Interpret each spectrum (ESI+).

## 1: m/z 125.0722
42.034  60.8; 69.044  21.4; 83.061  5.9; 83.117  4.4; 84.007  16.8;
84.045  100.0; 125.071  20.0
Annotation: Composition C6H9N2O+; not identified further. Retention 3362 s.
Peaks: 42.034: C2H4N+ (loss of C4H5NO); 69.044: C3H5N2+ (loss of C3H4O); 84.045: C4H6NO+ (loss of C2H3N); 125.071: C6H9N2O+ precursor

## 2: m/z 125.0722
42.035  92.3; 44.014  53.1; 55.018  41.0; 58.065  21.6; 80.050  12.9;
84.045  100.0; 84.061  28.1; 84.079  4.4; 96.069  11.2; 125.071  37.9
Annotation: Composition C6H9N2O+; not identified further. Retention 3454 s.
Peaks: 42.035: C2H4N+ (loss of C4H5NO); 55.018: C3H3O+ (loss of C3H6N2); 58.065: C3H8N+ (loss of C3HNO); 80.050: C5H6N+ (loss of CH3NO); 84.045: C4H6NO+ (loss of C2H3N); 125.071: C6H9N2O+ precursor

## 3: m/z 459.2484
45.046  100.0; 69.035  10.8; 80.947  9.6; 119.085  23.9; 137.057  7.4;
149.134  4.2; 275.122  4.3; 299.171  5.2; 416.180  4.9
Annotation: Unknown. Retention 3412 s.

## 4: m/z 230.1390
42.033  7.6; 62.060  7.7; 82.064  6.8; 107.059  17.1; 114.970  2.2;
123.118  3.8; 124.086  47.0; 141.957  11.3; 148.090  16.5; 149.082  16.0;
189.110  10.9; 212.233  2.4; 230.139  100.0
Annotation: Composition C12H16N5+; not identified further. Class: Diazines. Retention 3497 s.
Peaks: 42.033: C2H4N+; 82.064: C5H8N+; 107.059: C6H7N2+; 124.086: C6H10N3+; 149.082: C7H9N4+ (loss of C5H7N); 230.139: C12H16N5+ precursor

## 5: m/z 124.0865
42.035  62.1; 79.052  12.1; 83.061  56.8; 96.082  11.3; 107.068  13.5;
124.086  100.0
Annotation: Composition C6H10N3+; not identified further. Retention 3409 s.
Peaks: 42.035: C2H4N+ (loss of C4H6N2); 83.061: C4H7N2+ (loss of C2H3N); 124.086: C6H10N3+ precursor

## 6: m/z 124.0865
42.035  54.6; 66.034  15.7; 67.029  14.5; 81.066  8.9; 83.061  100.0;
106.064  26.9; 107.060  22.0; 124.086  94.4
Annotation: Composition C6H10N3+; not identified further. Retention 3472 s.
Peaks: 42.035: C2H4N+ (loss of C4H6N2); 66.034: C4H4N+ (loss of C2H6N2); 67.029: C3H3N2+ (loss of C3H7N); 83.061: C4H7N2+ (loss of C2H3N); 107.060: C6H7N2+ (loss of NH3); 124.086: C6H10N3+ precursor

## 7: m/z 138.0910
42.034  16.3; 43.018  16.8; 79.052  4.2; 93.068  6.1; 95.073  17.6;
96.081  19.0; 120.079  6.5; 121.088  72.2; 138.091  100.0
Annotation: C8H12NO+; most likely C8H11NO as [M+H]+. No structure assigned. Retention 3394 s.
Peaks: 42.034: C2H4N+ (loss of C6H8O); 43.018: C2H3O+ (loss of C6H9N); 96.081: C6H10N+ (loss of C2H2O); 121.088: C8H11N+•; 138.091: C8H12NO+ precursor
Chance of each structure: 2,4,6-Trimethylpyridine 1-oxide, Cc1cc(C)[n+]([O-])c(C)c1 as [M+H]+: 0.25; 1-hydroxy-2,4,5-trimethylpyridin-1-ium, Cc1cc(C)[n+](O)cc1C as [M]+: 0.13; 1-hydroxy-2,3,6-trimethylpyridin-1-ium, Cc1ccc(C)[n+](O)c1C as [M]+: 0.09; 1-hydroxy-2,3,4-trimethylpyridin-1-ium, Cc1cc[n+](O)c(C)c1C as [M]+: 0.07; 2,3,5-trimethyl-1-oxidopyridin-1-ium, Cc1cc(C)c(C)[n+]([O-])c1 as [M+H]+: 0.04; other: 0.42

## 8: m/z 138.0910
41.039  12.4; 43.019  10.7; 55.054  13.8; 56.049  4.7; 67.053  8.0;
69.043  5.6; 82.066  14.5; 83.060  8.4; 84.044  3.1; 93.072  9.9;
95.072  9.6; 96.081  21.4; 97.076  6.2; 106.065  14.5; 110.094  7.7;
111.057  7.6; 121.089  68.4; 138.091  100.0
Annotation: Composition C8H12NO+; not identified further. Retention 3490 s.
Peaks: 41.039: C3H5+ (loss of C5H7NO); 55.054: C4H7+ (loss of C4H5NO); 56.049: C3H6N+ (loss of C5H6O); 67.053: C5H7+ (loss of C3H5NO); 82.066: C5H8N+ (loss of C3H4O); 84.044: C4H6NO+ (loss of C4H6); 96.081: C6H10N+ (loss of C2H2O); 106.065: C7H8N+ (loss of CH4O); 121.089: C8H11N+•; 138.091: C8H12NO+ precursor
Chance of each structure: 2,4,6-Trimethylpyridine 1-oxide, Cc1cc(C)[n+]([O-])c(C)c1 as [M+H]+: 0.17; 1-hydroxy-3,4,5-trimethylpyridin-1-ium, Cc1c[n+](O)cc(C)c1C as [M]+: 0.09; 1-hydroxy-2,3,4-trimethylpyridin-1-ium, Cc1cc[n+](O)c(C)c1C as [M]+: 0.09; 1-hydroxy-2,3,6-trimethylpyridin-1-ium, Cc1ccc(C)[n+](O)c1C as [M]+: 0.08; 2,4,5-trimethyl-1-oxidopyridin-1-ium, Cc1cc(C)[n+]([O-])cc1C as [M+H]+: 0.04; other: 0.53

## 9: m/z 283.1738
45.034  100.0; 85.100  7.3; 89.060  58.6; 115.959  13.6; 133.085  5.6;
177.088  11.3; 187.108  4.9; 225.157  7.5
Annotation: C12H26O7, seen as [M+H]+; assigned to Hexaethylene glycol, OCCOCCOCCOCCOCCOCCO. Class: Organooxygen compounds. Retention 3497 s.
Peaks: 45.034: C2H5O+; 89.060: C4H9O2+ (piece *CCOCCO); 133.085: C6H13O3+ (piece *CCOCCOCCO)
Chance of each structure for C12H26O7 [M+H]+: Hexaethylene glycol, OCCOCCOCCOCCOCCOCCO: 0.95; other: 0.05

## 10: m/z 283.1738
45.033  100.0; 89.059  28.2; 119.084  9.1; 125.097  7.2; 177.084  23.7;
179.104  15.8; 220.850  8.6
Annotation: C12H26O7, seen as [M+H]+; assigned to Hexaethylene glycol, OCCOCCOCCOCCOCCOCCO. Class: Organooxygen compounds. Retention 3495 s.
Peaks: 45.033: C2H5O+; 89.059: C4H9O2+ (piece *CCOCCO); 119.084: C9H11+
Chance of each structure for C12H26O7 [M+H]+: Hexaethylene glycol, OCCOCCOCCOCCOCCOCCO: 0.93; other: 0.07

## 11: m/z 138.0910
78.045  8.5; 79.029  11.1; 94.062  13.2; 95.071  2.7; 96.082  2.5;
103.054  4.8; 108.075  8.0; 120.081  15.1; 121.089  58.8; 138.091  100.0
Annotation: Composition C8H12NO+; not identified further. Retention 3458 s.
Peaks: 78.045: C6H6+•; 103.054: C8H7+ (loss of H2O + NH3); 120.081: C8H10N+ (loss of H2O); 121.089: C8H11N+•; 138.091: C8H12NO+ precursor
Chance of each structure: 2,4,6-Trimethylpyridine 1-oxide, Cc1cc(C)[n+]([O-])c(C)c1 as [M+H]+: 0.04; 1-hydroxy-2,4,5-trimethylpyridin-1-ium, Cc1cc(C)[n+](O)cc1C as [M]+: 0.04; 1-hydroxy-2,3,6-trimethylpyridin-1-ium, Cc1ccc(C)[n+](O)c1C as [M]+: 0.04; other: 0.88

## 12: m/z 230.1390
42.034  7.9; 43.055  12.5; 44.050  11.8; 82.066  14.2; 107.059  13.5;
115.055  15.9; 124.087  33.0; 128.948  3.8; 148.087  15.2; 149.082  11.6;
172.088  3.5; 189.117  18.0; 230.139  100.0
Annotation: Composition C12H16N5+; not identified further. Class: Diazines. Retention 3400 s.
Peaks: 42.034: C2H4N+; 44.050: C2H6N+; 82.066: C5H8N+; 107.059: C6H7N2+; 124.087: C6H10N3+; 148.087: C8H10N3+ (loss of C4H6N2); 149.082: C7H9N4+ (loss of C5H7N); 230.139: C12H16N5+ precursor

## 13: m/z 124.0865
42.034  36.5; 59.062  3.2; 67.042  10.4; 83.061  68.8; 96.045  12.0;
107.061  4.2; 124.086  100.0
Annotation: Composition C6H10N3+; not identified further. Retention 3408 s.
Peaks: 42.034: C2H4N+ (loss of C4H6N2); 83.061: C4H7N2+ (loss of C2H3N); 107.061: C6H7N2+ (loss of NH3); 124.086: C6H10N3+ precursor

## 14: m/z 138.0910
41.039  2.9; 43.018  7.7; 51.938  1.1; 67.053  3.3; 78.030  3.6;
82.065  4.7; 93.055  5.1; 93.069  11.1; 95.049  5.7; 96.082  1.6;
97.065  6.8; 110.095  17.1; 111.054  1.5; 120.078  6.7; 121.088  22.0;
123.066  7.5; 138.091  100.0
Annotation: Composition C8H12NO+; not identified further. Retention 3395 s.
Peaks: 41.039: C3H5+ (loss of C5H7NO); 43.018: C2H3O+ (loss of C6H9N); 82.065: C5H8N+ (loss of C3H4O); 93.069: C7H9+ (loss of CH3NO); 95.049: C6H7O+ (loss of C2H5N); 97.065: C6H9O+ (loss of C2H3N); 121.088: C8H11N+•; 138.091: C8H12NO+ precursor

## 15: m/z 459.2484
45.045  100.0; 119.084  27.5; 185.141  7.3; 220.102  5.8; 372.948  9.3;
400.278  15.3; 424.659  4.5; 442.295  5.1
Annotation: Unknown. Retention 3513 s.

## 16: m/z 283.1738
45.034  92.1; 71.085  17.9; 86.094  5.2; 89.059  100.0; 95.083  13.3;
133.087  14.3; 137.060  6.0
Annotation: C12H26O7, seen as [M+H]+; assigned to Hexaethylene glycol, OCCOCCOCCOCCOCCOCCO. Class: Organooxygen compounds. Retention 3392 s.
Peaks: 45.034: C2H5O+; 71.085: C5H11+; 89.059: C4H9O2+ (piece *CCOCCO); 137.060: C8H9O2+
Chance of each structure for C12H26O7 [M+H]+: Hexaethylene glycol, OCCOCCOCCOCCOCCOCCO: 0.93; other: 0.07

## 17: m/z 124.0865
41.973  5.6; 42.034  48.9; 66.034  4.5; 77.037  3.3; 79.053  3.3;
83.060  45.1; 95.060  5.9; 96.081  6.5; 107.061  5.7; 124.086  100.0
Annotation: Composition C6H10N3+; not identified further. Retention 3376 s.
Peaks: 42.034: C2H4N+ (loss of C4H6N2); 66.034: C4H4N+ (loss of C2H6N2); 83.060: C4H7N2+ (loss of C2H3N); 95.060: C5H7N2+ (loss of CH3N); 124.086: C6H10N3+ precursor

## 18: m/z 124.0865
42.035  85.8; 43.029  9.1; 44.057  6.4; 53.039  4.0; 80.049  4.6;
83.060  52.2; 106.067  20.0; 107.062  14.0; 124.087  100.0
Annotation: Composition C6H10N3+; not identified further. Retention 3345 s.
Peaks: 42.035: C2H4N+ (loss of C4H6N2); 53.039: C4H5+ (loss of C2H5N3); 80.049: C5H6N+ (loss of CH4N2); 83.060: C4H7N2+ (loss of C2H3N); 124.087: C6H10N3+ precursor

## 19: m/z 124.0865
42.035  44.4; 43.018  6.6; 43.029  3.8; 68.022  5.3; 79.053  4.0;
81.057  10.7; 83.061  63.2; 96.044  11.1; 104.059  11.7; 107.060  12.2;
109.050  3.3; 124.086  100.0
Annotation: Composition C6H10N3+; not identified further. Retention 3439 s.
Peaks: 42.035: C2H4N+ (loss of C4H6N2); 83.061: C4H7N2+ (loss of C2H3N); 107.060: C6H7N2+ (loss of NH3); 124.086: C6H10N3+ precursor

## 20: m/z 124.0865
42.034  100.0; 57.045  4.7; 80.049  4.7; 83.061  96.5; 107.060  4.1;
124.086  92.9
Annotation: Composition C6H10N3+; not identified further. Retention 3377 s.
Peaks: 42.034: C2H4N+ (loss of C4H6N2); 57.045: C2H5N2+ (loss of C4H5N); 80.049: C5H6N+ (loss of CH4N2); 83.061: C4H7N2+ (loss of C2H3N); 107.060: C6H7N2+ (loss of NH3); 124.086: C6H10N3+ precursor

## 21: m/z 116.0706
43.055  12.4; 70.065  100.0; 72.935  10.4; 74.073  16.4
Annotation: C5H10NO2+; most likely C5H9NO2 as [M+H]+. No structure assigned. Class: Carboxylic acids and derivatives. Retention 3380 s.
Peaks: 43.055: C3H7+ (loss of C2H3NO2); 70.065: C4H8N+ (loss of CH2O2)
Chance of each structure for C5H9NO2 [M+H]+: Proline, O=C(O)C1CCCN1: 0.41; other: 0.59

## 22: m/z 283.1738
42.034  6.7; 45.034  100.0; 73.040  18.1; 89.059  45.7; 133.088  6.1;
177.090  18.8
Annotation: C12H26O7, seen as [M+H]+; assigned to Hexaethylene glycol, OCCOCCOCCOCCOCCOCCO. Class: Organooxygen compounds. Retention 3429 s.
Peaks: 45.034: C2H5O+; 89.059: C4H9O2+ (piece *CCOCCO)
Chance of each structure for C12H26O7 [M+H]+: Hexaethylene glycol, OCCOCCOCCOCCOCCOCCO: 0.95; other: 0.05

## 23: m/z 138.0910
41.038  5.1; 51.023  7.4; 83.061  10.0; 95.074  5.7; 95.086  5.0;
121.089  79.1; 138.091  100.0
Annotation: Composition C8H12NO+; not identified further. Retention 3426 s.
Peaks: 41.038: C3H5+ (loss of C5H7NO); 51.023: C4H3+ (loss of C4H9NO); 95.086: C7H11+ (loss of HNCO); 121.089: C8H11N+•; 138.091: C8H12NO+ precursor
Chance of each structure for C8H12NO [M]+: 1-hydroxy-2,4,6-trimethylpyridin-1-ium, Cc1cc(C)[n+](O)c(C)c1: 0.13; 1-hydroxy-2,3,6-trimethylpyridin-1-ium, Cc1ccc(C)[n+](O)c1C: 0.12; 1-hydroxy-2,3,4-trimethylpyridin-1-ium, Cc1cc[n+](O)c(C)c1C: 0.05; 1-hydroxy-3,4,5-trimethylpyridin-1-ium, Cc1c[n+](O)cc(C)c1C: 0.04; 1-hydroxy-2,4,5-trimethylpyridin-1-ium, Cc1cc(C)[n+](O)cc1C: 0.04; other: 0.62

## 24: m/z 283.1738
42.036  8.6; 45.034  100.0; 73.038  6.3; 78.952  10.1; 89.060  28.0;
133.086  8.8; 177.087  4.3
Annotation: C12H26O7, seen as [M+H]+; assigned to Hexaethylene glycol, OCCOCCOCCOCCOCCOCCO. Class: Organooxygen compounds. Retention 3427 s.
Peaks: 45.034: C2H5O+; 89.060: C4H9O2+ (piece *CCOCCO); 133.086: C6H13O3+ (piece *CCOCCOCCO)
Chance of each structure for C12H26O7 [M+H]+: Hexaethylene glycol, OCCOCCOCCOCCOCCOCCO: 0.94; other: 0.06

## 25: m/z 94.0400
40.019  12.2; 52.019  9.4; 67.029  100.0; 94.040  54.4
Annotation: C4H4N3+; most likely C4H3N3 as [M+H]+. No structure assigned. Retention 3461 s.
Peaks: 40.019: C2H2N+ (loss of C2H2N2); 52.019: C3H2N+ (loss of CH2N2); 67.029: C3H3N2+ (loss of HCN); 94.040: C4H4N3+ precursor

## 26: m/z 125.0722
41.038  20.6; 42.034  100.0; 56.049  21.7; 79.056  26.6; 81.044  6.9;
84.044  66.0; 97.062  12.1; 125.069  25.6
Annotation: Composition C6H9N2O+; not identified further. Retention 3410 s.
Peaks: 41.038: C3H5+ (loss of C3H4N2O); 42.034: C2H4N+ (loss of C4H5NO); 56.049: C3H6N+ (loss of C3H3NO); 81.044: C4H5N2+ (loss of C2H4O); 84.044: C4H6NO+ (loss of C2H3N)

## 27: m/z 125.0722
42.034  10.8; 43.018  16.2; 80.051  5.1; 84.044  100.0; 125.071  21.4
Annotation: Composition C6H9N2O+; not identified further. Retention 3443 s.
Peaks: 42.034: C2H4N+ (loss of C4H5NO); 43.018: C2H3O+ (loss of C4H6N2); 84.044: C4H6NO+ (loss of C2H3N); 125.071: C6H9N2O+ precursor

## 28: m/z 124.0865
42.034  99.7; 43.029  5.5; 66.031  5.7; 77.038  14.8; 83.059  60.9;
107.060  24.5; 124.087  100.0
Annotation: Composition C6H10N3+; not identified further. Retention 3344 s.
Peaks: 42.034: C2H4N+ (loss of C4H6N2); 107.060: C6H7N2+ (loss of NH3); 124.087: C6H10N3+ precursor

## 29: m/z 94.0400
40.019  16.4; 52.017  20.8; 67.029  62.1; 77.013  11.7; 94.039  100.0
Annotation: C4H4N3+; most likely C4H3N3 as [M+H]+. No structure assigned. Retention 3394 s.
Peaks: 40.019: C2H2N+ (loss of C2H2N2); 52.017: C3H2N+ (loss of CH2N2); 67.029: C3H3N2+ (loss of HCN); 77.013: C4HN2+ (loss of NH3); 94.039: C4H4N3+ precursor

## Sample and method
Source: Homo sapiens
Mass spectrometer: 6545 Q-TOF LC/MS
Project: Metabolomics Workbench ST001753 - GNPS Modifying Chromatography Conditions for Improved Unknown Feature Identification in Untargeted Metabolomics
